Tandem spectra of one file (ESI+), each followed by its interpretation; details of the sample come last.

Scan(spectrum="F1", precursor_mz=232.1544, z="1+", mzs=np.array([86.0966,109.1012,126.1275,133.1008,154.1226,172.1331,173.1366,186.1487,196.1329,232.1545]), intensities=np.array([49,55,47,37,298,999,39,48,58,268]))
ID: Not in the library, but it fragments like a known compound (CCNC(C(=O)O)C(C)OC(C)=O) offset by +42.0470 = +C3H6. Ion C11H22NO4+, neutral C11H21NO4. The scaffold is a hypothesis. It comes off at 2.2 min.
Assigned peaks: 232.1545 C11H22NO4+ precursor | 186.1487 C10H20NO2+ | 172.1331 C9H18NO2+ | 154.1226 C9H16NO+ | 126.1275 C8H16N+ | 86.0966 C5H12N+

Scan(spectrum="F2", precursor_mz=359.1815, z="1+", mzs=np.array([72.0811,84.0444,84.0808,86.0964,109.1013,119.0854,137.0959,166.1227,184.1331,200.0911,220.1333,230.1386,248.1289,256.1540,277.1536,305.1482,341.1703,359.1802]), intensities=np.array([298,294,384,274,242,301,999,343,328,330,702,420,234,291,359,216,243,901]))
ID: Best ion formula, uncertain: C16H27N2O7+. Estimated probability 0.74. It comes off at 2.3 min.
Assigned peaks: 359.1802 C16H27N2O7+ precursor | 341.1703 C16H25N2O6+ | 277.1536 C15H21N2O3+ | 256.1540 C13H22NO4+ | 248.1289 C14H18NO3+ | 230.1386 C11H20NO4+ | 220.1333 C13H18NO2+ | 200.0911 C9H14NO4+ | 184.1331 C10H18NO2+ | 166.1227 C10H16NO+ | 137.0959 C9H13O+ | 119.0854 C9H11+ | 109.1013 C8H13+ | 86.0964 C5H12N+ | 84.0808 C5H10N+ | 84.0444 C4H6NO+ | 72.0811 C4H10N+

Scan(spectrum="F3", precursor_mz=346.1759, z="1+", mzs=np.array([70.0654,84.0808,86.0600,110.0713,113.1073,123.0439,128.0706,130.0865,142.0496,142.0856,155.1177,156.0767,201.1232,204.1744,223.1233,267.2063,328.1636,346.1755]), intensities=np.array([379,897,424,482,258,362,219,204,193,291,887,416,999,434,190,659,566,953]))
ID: Best ion formula, uncertain: C18H24N3O4+. Another ion of the same compound would help confirm this. Estimated probability 0.69. It comes off at 2.4 min.
Assigned peaks: 346.1755 C18H24N3O4+ precursor | 223.1233 C15H15N2+ | 204.1744 C14H22N+ | 201.1232 C9H17N2O3+ | 156.0767 C6H10N3O2+ | 155.1177 C8H15N2O+ | 142.0856 C7H12NO2+ | 142.0496 C6H8NO3+ | 130.0865 C6H12NO2+ | 128.0706 C6H10NO2+ | 123.0439 C7H7O2+ | 113.1073 C6H13N2+ | 110.0713 C5H8N3+ | 86.0600 C4H8NO+ | 84.0808 C5H10N+ | 70.0654 C4H8N+

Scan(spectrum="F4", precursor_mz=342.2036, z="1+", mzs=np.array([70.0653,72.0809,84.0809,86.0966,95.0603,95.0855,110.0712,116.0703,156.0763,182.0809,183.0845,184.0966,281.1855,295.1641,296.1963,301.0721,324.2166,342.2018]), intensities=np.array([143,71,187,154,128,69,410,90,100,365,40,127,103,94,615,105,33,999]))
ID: Level 4: C16H27N3O5 | [M+H]+. It comes off at 2.4 min.
Assigned peaks: 342.2018 C16H28N3O5+ precursor | 296.1963 C15H26N3O3+ | 295.1641 C15H23N2O4+ | 281.1855 C15H25N2O3+ | 184.0966 C9H14NO3+ | 182.0809 C9H12NO3+ | 156.0763 C6H10N3O2+ | 116.0703 C5H10NO2+ | 110.0712 C5H8N3+ | 95.0855 C7H11+ | 95.0603 C5H7N2+ | 86.0966 C5H12N+ | 84.0809 C5H10N+ | 72.0809 C4H10N+ | 70.0653 C4H8N+

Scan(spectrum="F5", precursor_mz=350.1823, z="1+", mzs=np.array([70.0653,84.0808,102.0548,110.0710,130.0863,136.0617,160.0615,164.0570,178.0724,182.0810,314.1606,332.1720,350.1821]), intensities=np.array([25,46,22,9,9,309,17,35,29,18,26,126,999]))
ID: Level 4: C16H23N5O4 | [M+H]+. It comes off at 2.4 min.
Assigned peaks: 350.1821 C16H24N5O4+ precursor | 332.1720 C16H22N5O3+ | 314.1606 C16H20N5O2+ | 182.0810 C9H12NO3+ | 178.0724 C7H8N5O+ | 164.0570 C6H6N5O+ | 160.0615 C7H6N5+ | 136.0617 C5H6N5+ | 102.0548 C4H8NO2+ | 84.0808 C5H10N+ | 70.0653 C4H8N+

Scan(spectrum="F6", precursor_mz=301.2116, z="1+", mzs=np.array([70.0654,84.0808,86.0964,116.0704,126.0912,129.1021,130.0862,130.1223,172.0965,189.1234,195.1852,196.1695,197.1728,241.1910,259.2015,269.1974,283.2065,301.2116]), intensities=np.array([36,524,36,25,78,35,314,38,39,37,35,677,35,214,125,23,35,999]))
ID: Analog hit: a known compound | CCCNCCCCC(NC(C)=O)C(=O)O | [M+H]+ | delta +70.0419 | +C4H6O. So [M+H]+ of C15H28N2O4. The formula is firmer than the structure. It comes off at 2.4 min.
Assigned peaks: 301.2116 C15H29N2O4+ precursor | 259.2015 C13H27N2O3+ | 241.1910 C13H25N2O2+ | 196.1695 C12H22NO+ | 172.0965 C8H14NO3+ | 130.0862 C6H12NO2+ | 126.0912 C7H12NO+ | 86.0964 C5H12N+ | 84.0808 C5H10N+

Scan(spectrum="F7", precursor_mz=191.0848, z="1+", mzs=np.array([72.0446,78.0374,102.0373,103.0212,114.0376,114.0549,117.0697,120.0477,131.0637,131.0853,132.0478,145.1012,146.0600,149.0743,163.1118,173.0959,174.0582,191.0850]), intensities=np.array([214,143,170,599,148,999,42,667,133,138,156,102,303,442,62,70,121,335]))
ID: Likely formula C7H14N2O2S ([M+H]+, ion C7H15N2O2S+). Likely class: Carboxylic acids and derivatives. Estimated probability 0.88. It comes off at 2.4 min.
Possible structures for C7H14N2O2S [M+H]+ (probability): S-[2-(3-aminopropanoylamino)ethyl] ethanethioate, CC(=O)SCCNC(=O)CCN, p=38% | CC(=O)NCCC(=O)SCCN (in silico), p=4% | other, p=58%
Assigned peaks: 191.0850 C7H15N2O2S+ precursor | 174.0582 C7H12NO2S+ | 149.0743 C5H13N2OS+ | 132.0478 C5H10NOS+ | 131.0637 C5H11N2S+ | 120.0477 C4H10NOS+ | 114.0549 C5H8NO2+ | 114.0376 C5H8NS+ | 103.0212 C4H7OS+ | 102.0373 C4H8NS+ | 78.0374 C2H8NS+ | 72.0446 C3H6NO+

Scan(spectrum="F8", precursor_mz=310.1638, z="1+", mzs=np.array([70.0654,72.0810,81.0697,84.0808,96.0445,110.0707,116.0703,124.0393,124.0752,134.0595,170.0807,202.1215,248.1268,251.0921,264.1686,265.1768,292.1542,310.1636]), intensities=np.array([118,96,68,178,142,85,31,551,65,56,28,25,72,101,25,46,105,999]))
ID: Best ion formula, uncertain: C16H24NO5+. Estimated probability 0.55. It comes off at 2.5 min.
Assigned peaks: 310.1636 C16H24NO5+ precursor | 292.1542 C16H22NO4+ | 251.0921 C13H15O5+ | 170.0807 C8H12NO3+ | 134.0595 C8H8NO+ | 124.0752 C7H10NO+ | 124.0393 C6H6NO2+ | 116.0703 C5H10NO2+ | 96.0445 C5H6NO+ | 84.0808 C5H10N+ | 81.0697 C6H9+ | 72.0810 C4H10N+ | 70.0654 C4H8N+

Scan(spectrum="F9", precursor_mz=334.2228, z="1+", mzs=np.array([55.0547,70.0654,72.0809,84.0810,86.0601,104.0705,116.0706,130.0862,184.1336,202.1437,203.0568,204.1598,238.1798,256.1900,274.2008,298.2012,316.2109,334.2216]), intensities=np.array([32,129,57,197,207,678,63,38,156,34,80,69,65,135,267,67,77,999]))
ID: Best ion formula, uncertain: C16H32NO6+. Estimated probability 0.60. It comes off at 2.5 min.
Assigned peaks: 334.2216 C16H32NO6+ precursor | 316.2109 C16H30NO5+ | 298.2012 C16H28NO4+ | 274.2008 C14H28NO4+ | 256.1900 C14H26NO3+ | 238.1798 C14H24NO2+ | 204.1598 C10H22NO3+ | 202.1437 C10H20NO3+ | 184.1336 C10H18NO2+ | 130.0862 C6H12NO2+ | 116.0706 C5H10NO2+ | 104.0705 C4H10NO2+ | 86.0601 C4H8NO+ | 84.0810 C5H10N+ | 72.0809 C4H10N+ | 70.0654 C4H8N+ | 55.0547 C4H7+

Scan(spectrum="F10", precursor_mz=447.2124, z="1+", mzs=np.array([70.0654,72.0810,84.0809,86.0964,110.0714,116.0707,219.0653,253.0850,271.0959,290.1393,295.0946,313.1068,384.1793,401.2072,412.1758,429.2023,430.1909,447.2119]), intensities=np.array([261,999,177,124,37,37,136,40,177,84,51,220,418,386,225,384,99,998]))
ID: Formula only (level 4): C23H30N2O7, [M+H]+. It comes off at 2.6 min.
Assigned peaks: 447.2119 C23H31N2O7+ precursor | 429.2023 C23H29N2O6+ | 412.1758 C23H26NO6+ | 401.2072 C22H29N2O5+ | 384.1793 C22H26NO5+ | 313.1068 C18H17O5+ | 290.1393 C16H20NO4+ | 271.0959 C16H15O4+ | 253.0850 C16H13O3+ | 219.0653 C12H11O4+ | 86.0964 C5H12N+ | 84.0809 C5H10N+ | 72.0810 C4H10N+ | 70.0654 C4H8N+

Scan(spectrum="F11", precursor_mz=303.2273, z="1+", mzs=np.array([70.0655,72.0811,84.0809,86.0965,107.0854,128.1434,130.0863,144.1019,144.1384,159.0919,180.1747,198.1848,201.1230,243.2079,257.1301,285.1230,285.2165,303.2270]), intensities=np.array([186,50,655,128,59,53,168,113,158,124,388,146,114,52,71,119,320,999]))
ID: Likely formula C15H30N2O4 ([M+H]+, ion C15H31N2O4+). Likely class: Carboxylic acids and derivatives. Estimated probability 0.92. It comes off at 2.6 min.
Possible structures for C15H30N2O4 [M+H]+ (probability): CCCCCC(O)CNCCCCC(NC(C)=O)C(=O)O (in silico), p=20% | other, p=80%
Assigned peaks: 303.2270 C15H31N2O4+ precursor | 285.2165 C15H29N2O3+ | 201.1230 C9H17N2O3+ | 198.1848 C12H24NO+ | 180.1747 C12H22N+ | 159.0919 C10H11N2+ | 144.1384 C8H18NO+ | 144.1019 C7H14NO2+ | 130.0863 C6H12NO2+ | 128.1434 C8H18N+ | 107.0854 C8H11+ | 86.0965 C5H12N+ | 84.0809 C5H10N+ | 72.0811 C4H10N+ | 70.0655 C4H8N+

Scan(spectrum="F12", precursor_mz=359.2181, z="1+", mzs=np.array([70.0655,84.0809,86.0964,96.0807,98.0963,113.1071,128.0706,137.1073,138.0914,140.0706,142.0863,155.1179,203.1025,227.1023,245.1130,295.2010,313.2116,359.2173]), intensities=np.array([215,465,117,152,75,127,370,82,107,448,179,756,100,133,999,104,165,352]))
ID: Likely formula C17H30N2O6 ([M+H]+, ion C17H31N2O6+). Likely class: Carboxylic acids and derivatives. Estimated probability 0.96. It comes off at 2.6 min.
Assigned peaks: 359.2173 C17H31N2O6+ precursor | 313.2116 C16H29N2O4+ | 295.2010 C16H27N2O3+ | 245.1130 C10H17N2O5+ | 227.1023 C10H15N2O4+ | 203.1025 C8H15N2O4+ | 155.1179 C8H15N2O+ | 142.0863 C7H12NO2+ | 140.0706 C7H10NO2+ | 138.0914 C8H12NO+ | 137.1073 C8H13N2+ | 128.0706 C6H10NO2+ | 113.1071 C6H13N2+ | 98.0963 C6H12N+ | 96.0807 C6H10N+ | 86.0964 C5H12N+ | 84.0809 C5H10N+ | 70.0655 C4H8N+

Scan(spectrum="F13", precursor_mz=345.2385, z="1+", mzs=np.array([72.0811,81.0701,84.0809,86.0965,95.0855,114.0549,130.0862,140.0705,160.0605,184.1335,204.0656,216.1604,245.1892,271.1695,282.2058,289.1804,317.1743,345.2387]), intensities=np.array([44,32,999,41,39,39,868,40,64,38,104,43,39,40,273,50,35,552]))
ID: Likely formula C17H32N2O5 ([M+H]+, ion C17H33N2O5+). Estimated probability 0.83. It comes off at 2.6 min.
Possible structures for C17H32N2O5 [M+H]+ (probability): NCCCCC(NC(=O)CCCCCCCCCC(=O)O)C(=O)O (in silico), p=14% | NC(CCCCNC(=O)CCCCCCCCCC(=O)O)C(=O)O (in silico), p=3% | COC(=O)CCCCCCCCC(=O)NC(CCCCN)C(=O)O (in silico), p=3% | other, p=80%
Assigned peaks: 345.2387 C17H33N2O5+ precursor | 282.2058 C16H28NO3+ | 160.0605 C6H10NO4+ | 130.0862 C6H12NO2+ | 86.0965 C5H12N+ | 84.0809 C5H10N+ | 72.0811 C4H10N+

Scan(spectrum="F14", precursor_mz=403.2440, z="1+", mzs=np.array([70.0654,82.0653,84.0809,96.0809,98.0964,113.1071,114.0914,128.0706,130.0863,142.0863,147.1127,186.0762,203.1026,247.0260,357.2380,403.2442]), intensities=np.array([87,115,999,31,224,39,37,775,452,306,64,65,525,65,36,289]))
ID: Level 4: C19H34N2O7 | [M+H]+. It comes off at 2.7 min.
Assigned peaks: 403.2442 C19H35N2O7+ precursor | 203.1026 C8H15N2O4+ | 186.0762 C8H12NO4+ | 147.1127 C6H15N2O2+ | 142.0863 C7H12NO2+ | 130.0863 C6H12NO2+ | 128.0706 C6H10NO2+ | 98.0964 C6H12N+ | 84.0809 C5H10N+ | 82.0653 C5H8N+ | 70.0654 C4H8N+

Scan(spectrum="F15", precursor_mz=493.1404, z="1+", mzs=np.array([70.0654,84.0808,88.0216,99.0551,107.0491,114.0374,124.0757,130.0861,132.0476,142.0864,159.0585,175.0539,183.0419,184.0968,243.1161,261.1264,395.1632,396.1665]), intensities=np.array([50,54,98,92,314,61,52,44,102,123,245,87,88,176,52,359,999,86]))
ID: Likely formula C19H29N2O9PS ([M+H]+, ion C19H30N2O9PS+). Likely class: Carboxylic acids and derivatives. Estimated probability 0.90. It comes off at 2.8 min.
Possible structures for C19H29N2O9PS [M+H]+ (probability): CC(C)(COP(=O)(O)O)C(O)C(=O)NCCC(=O)NCCSC(=O)Cc1ccc(O)cc1 (in silico), p=19% | other, p=81%
Assigned peaks: 395.1632 C19H27N2O5S+ | 184.0968 C9H14NO3+ | 183.0419 C5H12O5P+ | 159.0585 C6H11N2OS+ | 142.0864 C7H12NO2+ | 132.0476 C5H10NOS+ | 130.0861 C6H12NO2+ | 124.0757 C7H10NO+ | 114.0374 C5H8NS+ | 107.0491 C7H7O+ | 99.0551 C4H7N2O+ | 88.0216 C3H6NS+ | 84.0808 C5H10N+ | 70.0654 C4H8N+

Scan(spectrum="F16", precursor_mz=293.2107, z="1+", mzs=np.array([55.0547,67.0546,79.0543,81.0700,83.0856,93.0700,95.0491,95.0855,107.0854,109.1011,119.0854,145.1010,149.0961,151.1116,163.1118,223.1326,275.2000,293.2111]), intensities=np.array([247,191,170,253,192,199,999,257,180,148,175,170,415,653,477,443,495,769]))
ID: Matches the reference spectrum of FA 18:3;O2: C18H30O4, ion [M+H-H2O]+. (fatty acid). It comes off at 3.0 min.
Assigned peaks: 293.2111 C18H29O3+ precursor | 275.2000 C18H27O2+ | 223.1326 C13H19O3+ | 163.1118 C11H15O+ | 149.0961 C10H13O+ | 145.1010 C11H13+ | 119.0854 C9H11+ | 109.1011 C8H13+ | 107.0854 C8H11+ | 95.0855 C7H11+ | 95.0491 C6H7O+ | 93.0700 C7H9+ | 83.0856 C6H11+ | 81.0700 C6H9+ | 79.0543 C6H7+ | 67.0546 C5H7+ | 55.0547 C4H7+

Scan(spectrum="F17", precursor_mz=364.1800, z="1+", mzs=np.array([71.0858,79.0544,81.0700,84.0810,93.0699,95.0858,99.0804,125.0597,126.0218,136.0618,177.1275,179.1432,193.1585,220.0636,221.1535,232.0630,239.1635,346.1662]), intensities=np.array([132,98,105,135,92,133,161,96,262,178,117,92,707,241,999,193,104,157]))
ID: Likely formula C16H29NO6S ([M+H]+, ion C16H30NO6S+). Likely class: Fatty Acyls. Estimated probability 0.91. It comes off at 3.1 min.
Possible structures for C16H29NO6S [M+H]+ (probability): CCCCCC(=O)CCC(=O)CCCCC(=O)NCCS(=O)(=O)O (in silico), p=15% | CCCCCC(=O)CCCC(=O)CCCC(=O)NCCS(=O)(=O)O (in silico), p=3% | other, p=82%
Assigned peaks: 239.1635 C14H23O3+ | 232.0630 C9H14NO4S+ | 221.1535 C14H21O2+ | 220.0636 C8H14NO4S+ | 193.1585 C13H21O+ | 179.1432 C12H19O+ | 177.1275 C12H17O+ | 126.0218 C2H8NO3S+ | 125.0597 C7H9O2+ | 99.0804 C6H11O+ | 95.0858 C7H11+ | 93.0699 C7H9+ | 84.0810 C5H10N+ | 81.0700 C6H9+ | 79.0544 C6H7+ | 71.0858 C5H11+

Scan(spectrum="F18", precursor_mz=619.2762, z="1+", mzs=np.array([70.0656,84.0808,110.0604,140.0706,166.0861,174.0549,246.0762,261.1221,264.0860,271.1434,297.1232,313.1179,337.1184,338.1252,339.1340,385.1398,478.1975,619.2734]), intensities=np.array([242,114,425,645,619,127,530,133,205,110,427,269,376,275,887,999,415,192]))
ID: Likely formula C33H38N4O8 ([M+H]+, ion C33H39N4O8+). Likely class: Tetrapyrroles and derivatives. Estimated probability 0.91. It comes off at 3.2 min.
Assigned peaks: 619.2734 C33H39N4O8+ precursor | 478.1975 C26H28N3O6+ | 385.1398 C20H21N2O6+ | 339.1340 C19H19N2O4+ | 338.1252 C19H18N2O4+• | 337.1184 C19H17N2O4+ | 313.1179 C17H17N2O4+ | 297.1232 C17H17N2O3+ | 271.1434 C16H19N2O2+ | 264.0860 C13H14NO5+ | 246.0762 C13H12NO4+ | 174.0549 C10H8NO2+ | 166.0861 C9H12NO2+ | 140.0706 C7H10NO2+ | 110.0604 C6H8NO+ | 84.0808 C5H10N+ | 70.0656 C4H8N+

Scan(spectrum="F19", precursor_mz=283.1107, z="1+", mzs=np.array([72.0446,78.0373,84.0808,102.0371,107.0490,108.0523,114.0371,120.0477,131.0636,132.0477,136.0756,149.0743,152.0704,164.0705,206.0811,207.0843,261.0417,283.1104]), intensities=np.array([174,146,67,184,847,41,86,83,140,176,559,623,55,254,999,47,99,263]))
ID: Likely formula C13H18N2O3S ([M+H]+, ion C13H19N2O3S+). Estimated probability 0.99. It comes off at 3.2 min.
Possible structures for C13H18N2O3S [M+H]+ (probability): O=C(CCN=C(O)Cc1ccc(O)cc1)NCCS (in silico), p=12% | other, p=88%
Assigned peaks: 283.1104 C13H19N2O3S+ precursor | 206.0811 C11H12NO3+ | 164.0705 C9H10NO2+ | 152.0704 C8H10NO2+ | 149.0743 C5H13N2OS+ | 136.0756 C8H10NO+ | 132.0477 C5H10NOS+ | 131.0636 C5H11N2S+ | 120.0477 C4H10NOS+ | 114.0371 C5H8NS+ | 107.0490 C7H7O+ | 102.0371 C4H8NS+ | 84.0808 C5H10N+ | 78.0373 C2H8NS+ | 72.0446 C3H6NO+

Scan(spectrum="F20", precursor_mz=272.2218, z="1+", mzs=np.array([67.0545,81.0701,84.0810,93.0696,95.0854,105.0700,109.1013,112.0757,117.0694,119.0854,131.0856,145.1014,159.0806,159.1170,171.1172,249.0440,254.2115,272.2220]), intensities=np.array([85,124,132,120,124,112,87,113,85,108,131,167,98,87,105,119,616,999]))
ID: Likely formula C15H29NO3 ([M+H]+, ion C15H30NO3+). Estimated probability 0.73. It comes off at 3.3 min.
Assigned peaks: 272.2220 C15H30NO3+ precursor | 254.2115 C15H28NO2+ | 159.1170 C12H15+ | 145.1014 C11H13+ | 131.0856 C10H11+ | 119.0854 C9H11+ | 117.0694 C9H9+ | 112.0757 C6H10NO+ | 109.1013 C8H13+ | 105.0700 C8H9+ | 95.0854 C7H11+ | 93.0696 C7H9+ | 84.0810 C5H10N+ | 81.0701 C6H9+ | 67.0545 C5H7+

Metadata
Organism: Mus musculus
Acquired on: Q Exactive
Study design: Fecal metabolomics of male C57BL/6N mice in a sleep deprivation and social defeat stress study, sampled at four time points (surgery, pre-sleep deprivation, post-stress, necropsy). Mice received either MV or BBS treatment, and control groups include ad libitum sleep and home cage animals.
Latitude and longitude as deposited: 42.06 N, 87.67 W
Sleep: ad libitum
Time: post stress
Treatment: MV
Material: stool
Strain: C57BL/6N
Extract: methanol-water (1:1)
Method: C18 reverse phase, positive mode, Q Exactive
Dataset: ONR Primary - Stool
Tags: sleep, GNPS, ONR, Stool, Metabolomics
MassIVE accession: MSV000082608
